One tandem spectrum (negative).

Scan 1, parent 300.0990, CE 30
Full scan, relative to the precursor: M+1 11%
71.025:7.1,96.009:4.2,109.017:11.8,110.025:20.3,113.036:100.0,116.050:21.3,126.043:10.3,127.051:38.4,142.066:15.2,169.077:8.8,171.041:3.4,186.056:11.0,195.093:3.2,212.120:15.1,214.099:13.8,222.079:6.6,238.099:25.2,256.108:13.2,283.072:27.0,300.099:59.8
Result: Tentative composition C15H14N3O4-. (p = 0.79). Retention time: 5.5 min.
Peak assignments: 71.025: C2H3N2O-; 96.009: C4H2NO2-; 109.017: C5H3NO2-•; 110.025: C5H4NO2-; 113.036: C4H5N2O2-; 116.050: C8H6N-; 126.043: C5H6N2O2-•; 127.051: C5H7N2O2-; 142.066: C10H8N-; 169.077: C11H9N2-; 186.056: C11H8NO2-; 212.120: C13H14N3-; 214.099: C12H12N3O-; 238.099: C14H12N3O-; 256.108: C14H14N3O2-; 283.072: C15H11N2O4-; 300.099: C15H14N3O4- (precursor)

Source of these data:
Instrument: Thermo Scientific Q Exactive Plus
